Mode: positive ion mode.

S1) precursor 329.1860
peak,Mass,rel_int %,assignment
1,77.0343,11,
2,105.0704,94,C8H9+
3,122.0954,100,C8H12N+
4,164.1059,34,C10H14NO+
5,291.0474,7,
Result: The ion is C19H25N2O3+. (p = 0.97). RT 13.2 min.

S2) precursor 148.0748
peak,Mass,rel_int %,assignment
1,65.0371,14,C5H5+ (C4H5NO lost)
2,105.0711,100,C8H9+ (HNCO lost)
3,120.0822,5,C8H10N+ (CO lost)
4,130.0661,19,C9H8N+ (H2O lost)
5,148.0756,67,C9H10NO+ (precursor)
Result: C9H10NO+; most likely C9H9NO as [M+H]+. No structure assigned. (p = 0.92). RT 13.9 min.
Structure candidates for C9H9NO [M+H]+, most likely first: 2,6-dihydro-1H-cyclohepta[c]pyrrol-3-one, O=C1NCC2=C1C=CCC=C2, p=37% | 2-phenylethyl isocyanate, O=C=NCCc1ccccc1, p=17% | (3,5-dimethylphenyl) cyanate, Cc1cc(C)cc(OC#N)c1, p=3% | not listed, p=43%

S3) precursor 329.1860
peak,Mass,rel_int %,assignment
1,105.0704,100,C8H9+
2,122.0950,69,C8H12N+
3,164.1043,64,
4,164.1930,4,
Result: The ion is C19H25N2O3+. (p = 0.97). RT 14.0 min.

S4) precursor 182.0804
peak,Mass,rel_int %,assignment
1,77.0391,67,C6H5+
2,92.9639,37,
3,95.0501,28,C6H7O+ (C3H5NO2 lost)
4,97.9679,58,
5,108.9612,9,
6,119.0482,100,C8H7O+ (CH5NO2 lost)
7,123.0481,35,
8,124.0437,15,
9,136.0752,87,C8H10NO+ (CH2O2 lost)
10,147.0310,14,
Result: C9H12NO3+; most likely C9H11NO3 as [M+H]+. No structure assigned. (p = 0.98). RT 16.2 min.
Structure candidates for C9H11NO3 [M+H]+, most likely first: Tyrosine, NC(Cc1ccc(O)cc1)C(=O)O, p=34% | o-Tyrosine, NC(Cc1ccccc1O)C(=O)O, p=4% | not listed, p=62%

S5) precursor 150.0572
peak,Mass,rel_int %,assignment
1,56.0493,100,C3H6N+ (C2H6O2S lost)
2,61.0085,9,
3,85.0256,18,
4,104.0517,53,C4H10NS+ (CH2O2 lost)
5,132.0001,15,
6,133.0305,9,C5H9O2S+ (NH3 lost)
Result: Formula C5H11NO2S, ion [M+H]+. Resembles Methionine (CSCCC(N)C(=O)O) but not peak for peak; possibly an isomer. RT 17.2 min.

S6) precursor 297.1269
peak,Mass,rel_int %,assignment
1,56.0491,85,C3H6N+
2,57.0001,4,
3,94.0705,6,
4,102.0580,20,
5,103.0537,34,C8H7+
6,104.0519,76,C4H10NS+
7,105.0701,67,C8H9+
8,133.0287,100,C8H5O2+
9,150.0497,5,
10,164.1054,18,C10H14NO+
11,193.0723,23,
12,249.1144,16,
Result: C14H21N2O3S+; most likely C14H20N2O3S as [M+H]+. No structure assigned. (p = 0.93). RT 17.5 min.
Structure candidates for C14H20N2O3S [M+H]+, most likely first: phenethylcarbamoylmethionine, CSCCC(NC(=O)NCCc1ccccc1)C(=O)O, p=9% | CSCCC(NC(=O)NC(C)c1ccccc1)C(=O)O, p=4% | H-Met-Phe-OH, CSCCC(N)C(=O)NC(Cc1ccccc1)C(=O)O, p=4% | not listed, p=83%

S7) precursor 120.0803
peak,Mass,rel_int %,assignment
1,63.9961,7,
2,77.0411,23,
3,103.0532,80,C8H7+ (NH3 lost)
4,109.9035,5,
5,120.0797,100,C8H10N+ (precursor)
Result: The ion is C8H10N+. (p = 0.99). RT 18.7 min.

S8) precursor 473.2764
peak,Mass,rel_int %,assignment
1,70.0656,92,C4H8N+
2,86.0974,100,C5H12N+
3,87.1245,7,
4,116.0648,55,
5,183.1470,21,C10H19N2O+
6,213.1237,64,C10H17N2O3+
7,213.2347,4,
Result: The ion is C25H37N4O5+. (p = 0.97). RT 19.1 min.

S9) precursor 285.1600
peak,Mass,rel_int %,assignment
1,103.0533,11,C8H7+
2,105.0706,5,C8H9+
3,121.0653,100,C8H9O+
4,165.1273,10,C11H17O+
5,166.9673,7,
Result: The ion is C17H21N2O2+. (p = 0.99). RT 20.2 min.

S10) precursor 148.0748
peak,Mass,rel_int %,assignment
1,87.9036,2,
2,103.0546,11,C8H7+ (CH3NO lost)
3,105.0687,34,C8H9+ (HNCO lost)
4,119.0496,15,C8H7O+ (CH3N lost)
5,119.0892,1,
6,130.0656,25,C9H8N+ (H2O lost)
7,148.0743,100,C9H10NO+ (precursor)
Result: The ion is C9H10NO+. (p = 1.00). RT 20.3 min.

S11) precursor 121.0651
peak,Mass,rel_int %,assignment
1,77.0382,4,C6H5+ (C2H4O lost)
2,84.9362,10,
3,91.0541,20,C7H7+ (CH2O lost)
4,91.0777,41,
5,93.0729,3,
6,103.0523,42,C8H7+ (H2O lost)
7,121.0647,100,C8H9O+ (precursor)
Result: The ion is C8H9O+. (p = 1.00). RT 20.4 min.

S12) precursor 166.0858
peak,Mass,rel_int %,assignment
1,79.0545,100,C6H7+ (C3H5NO2 lost)
2,103.0523,41,C8H7+ (CH5NO2 lost)
3,120.0812,98,C8H10N+ phenylalanine immonium
4,131.0510,14,
5,147.1214,17,
6,147.1522,4,
Result: C9H11NO2, seen as [M+H]+; assigned to Phenylalanine, NC(Cc1ccccc1)C(=O)O. Likely class: Carboxylic acids and derivatives. (p = 0.90). RT 21.0 min.
Structure candidates for C9H11NO2 [M+H]+, most likely first: Phenylalanine, NC(Cc1ccccc1)C(=O)O, p=90% | not listed, p=10%

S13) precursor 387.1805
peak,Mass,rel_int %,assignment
1,83.0806,7,
2,85.0633,18,C5H9O+
3,191.0664,10,
4,233.0760,23,
5,247.0647,76,
6,257.0839,8,
7,261.0735,100,C14H13O5+
8,283.1113,6,C21H15O+
9,285.0747,3,
10,285.1168,9,
11,305.0576,3,
12,313.1036,35,C18H17O5+ (C4H10O lost)
13,369.1549,11,
Result: The ion is C22H27O6+. (p = 0.91). RT 21.1 min.

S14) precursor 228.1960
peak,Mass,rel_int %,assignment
1,67.0573,23,
2,69.0652,9,
3,79.0529,5,C6H7+
4,81.0696,64,C6H9+
5,83.0842,75,C6H11+
6,85.0305,3,
7,91.0507,29,
8,93.0692,12,C7H9+
9,95.0859,100,C7H11+
10,97.0984,18,
11,98.0691,4,
12,105.0719,19,
13,109.1027,78,C8H13+
14,111.0724,10,
15,111.9489,9,
16,119.0836,12,C9H11+
17,125.0923,17,
18,135.1362,3,
19,137.0925,11,
20,145.0972,19,
21,153.1262,11,C10H17O+ (C3H9NO lost)
22,175.1492,58,C13H19+ (2 H2O + NH3 lost)
Result: The ion is C13H26NO2+. (p = 1.00). RT 22.2 min.

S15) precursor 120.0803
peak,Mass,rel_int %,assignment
1,51.0204,9,
2,77.0372,4,C6H5+ (C2H5N lost)
3,79.0541,10,C6H7+ (C2H3N lost)
4,93.0747,12,
5,103.0526,28,C8H7+ (NH3 lost)
6,104.1196,5,
7,120.0799,100,C8H10N+ (precursor)
Result: The ion is C8H10N+. (p = 1.00). RT 23.0 min.

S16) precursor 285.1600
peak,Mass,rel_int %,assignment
1,79.0502,6,
2,91.0528,43,C7H7+
3,103.0369,11,
4,103.8537,11,
5,105.0682,100,C8H9+
6,122.0915,17,
7,138.0883,24,
8,164.9299,8,
Result: C17H21N2O2+; most likely C17H20N2O2 as [M+H]+. No structure assigned. (p = 0.93). RT 23.3 min.

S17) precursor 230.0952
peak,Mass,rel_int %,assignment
1,60.0782,15,
2,100.0215,62,C4H6NS+
3,109.0784,25,
4,127.0330,100,C5H7N2S+
5,131.8266,7,
6,162.1454,9,
7,186.1065,93,C8H16N3S+ (CO2 lost)
Result: The ion is C9H16N3O2S+. (p = 1.00). RT 23.8 min.

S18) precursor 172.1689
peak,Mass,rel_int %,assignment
1,57.0711,7,C4H9+
2,71.0858,68,C5H11+
3,74.0907,6,
4,88.0715,29,
5,172.1683,100,C10H22NO+ (precursor)
Result: The ion is C10H22NO+. (p = 0.95). RT 24.3 min.

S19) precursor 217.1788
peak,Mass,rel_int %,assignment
1,55.0536,6,C4H7+
2,57.0708,14,C4H9+
3,59.0475,6,C3H7O+
4,69.0702,100,C5H9+
5,71.0846,13,C5H11+
6,73.0657,44,C4H9O+
7,89.0582,23,
8,111.1185,12,C8H15+
Result: C12H25O3+; most likely C12H24O3 as [M+H]+. No structure assigned. (p = 0.94). RT 24.8 min.
Structure candidates for C12H24O3 [M+H]+, most likely first: CC(C)C(=O)OCC(C)(C)C(O)C(C)C, p=28% | (1-hydroxy-2,2,4-trimethylpentan-3-yl) 2-methylpropanoate, CC(C)C(=O)OC(C(C)C)C(C)(C)CO, p=7% | 3-hydroxy-2,4,4-trimethylpentyl 2-methylpropanoate, CC(C)C(=O)OCC(C)C(O)C(C)(C)C, p=3% | CC(C)C(=O)OC(C(C)CO)C(C)(C)C, p=3% | not listed, p=59%

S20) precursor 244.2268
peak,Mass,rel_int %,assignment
1,55.0530,5,C4H7+
2,83.0854,17,C6H11+
3,95.0818,5,
4,97.1008,4,C7H13+
5,101.0645,11,
6,153.1232,3,
7,166.1284,10,
8,198.2224,100,C13H28N+ (CH2O2 lost)
9,210.8219,41,
Result: C14H30NO2+; most likely C14H29NO2 as [M+H]+. No structure assigned. (p = 0.90). RT 24.9 min.

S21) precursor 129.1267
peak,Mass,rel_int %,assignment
1,55.0544,10,C4H7+ (C4H10O lost)
2,57.0674,41,
3,69.0693,100,C5H9+ (C3H8O lost)
4,85.0964,9,
5,88.0762,25,
6,99.1183,6,C7H15+ (CH2O lost)
Result: The ion is C8H17O+. (p = 0.92). RT 24.9 min.

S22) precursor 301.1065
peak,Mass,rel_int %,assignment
1,169.8478,11,
2,172.0529,12,
3,173.0548,29,
4,187.0737,12,C12H11O2+
5,203.0699,100,C12H11O3+ (C5H6O2 lost)
6,212.0688,11,
7,213.0866,23,
8,215.0667,14,
9,217.0875,19,C13H13O3+ (C4H4O2 lost)
10,230.0902,12,
11,240.0752,11,
12,240.2212,12,
13,241.0804,19,
14,244.0678,26,
15,245.0786,17,C14H13O4+ (C3H4O lost)
16,245.1118,16,
17,257.0788,14,C15H13O4+ (C2H4O lost)
18,258.0881,68,
19,259.0934,23,
20,269.0831,10,C16H13O4+ (CH4O lost)
21,273.1150,53,
22,301.1063,34,C17H17O5+ (precursor)
Result: The ion is C17H17O5+. (p = 0.93). RT 25.4 min.

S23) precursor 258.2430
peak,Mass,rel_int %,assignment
1,57.0688,12,C4H9+
2,83.0848,11,C6H11+
3,212.2378,100,C14H30N+ (CH2O2 lost)
Result: C15H32NO2+; most likely C15H31NO2 as [M+H]+. No structure assigned. (p = 0.98). RT 25.7 min.

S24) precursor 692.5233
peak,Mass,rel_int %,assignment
1,57.0725,21,
2,67.0495,33,
3,69.0675,12,
4,79.0509,18,
5,81.0674,35,
6,95.0914,5,
7,109.1018,41,C8H13+
8,123.1158,100,C9H15+
9,137.1245,4,
10,151.1482,14,C11H19+
11,217.0841,19,
12,227.8773,5,
13,268.2670,16,
14,282.0518,24,
15,299.2484,18,
16,336.1282,9,
17,383.1935,36,
18,423.1610,7,
19,424.1622,15,
20,551.5046,50,C35H67O4+
21,561.0830,14,
22,568.0417,8,
Result: PE 32:0, C37H74NO8P, [M+H]+; phosphatidylethanolamine by its class-specific fragments. RT 26.2 min.

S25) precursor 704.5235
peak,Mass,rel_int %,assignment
1,55.0533,66,C4H7+
2,57.0683,60,C4H9+
3,67.0533,62,C5H7+
4,69.0648,68,
5,71.0865,81,C5H11+
6,79.0572,18,
7,81.0752,39,
8,83.0856,100,C6H11+
9,85.0992,89,C6H13+
10,93.0758,11,
11,95.0840,19,C7H11+
12,97.1002,76,C7H13+
13,123.1134,47,
14,125.0965,42,C8H13O+
15,135.1126,25,
16,147.1210,25,
17,151.1412,23,
18,268.2630,13,C17H34NO+
19,282.2646,16,
20,331.1157,12,
21,423.2170,32,C19H36O8P+
22,563.5001,55,C36H67O4+
Result: Fragments are those of a phosphatidylethanolamine. Mass fits PE 33:1, C38H74NO8P, as [M+H]+. RT 26.7 min.

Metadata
Organism: Streptomyces sp.
Mass spectrometer: 6530A Q-TOF LC/MS
This injection: latitude and longitude as deposited: 18.06 N, 89.48 W; strain: KL118A
Data set: Mexican Actinobacterial Isolates
Accession: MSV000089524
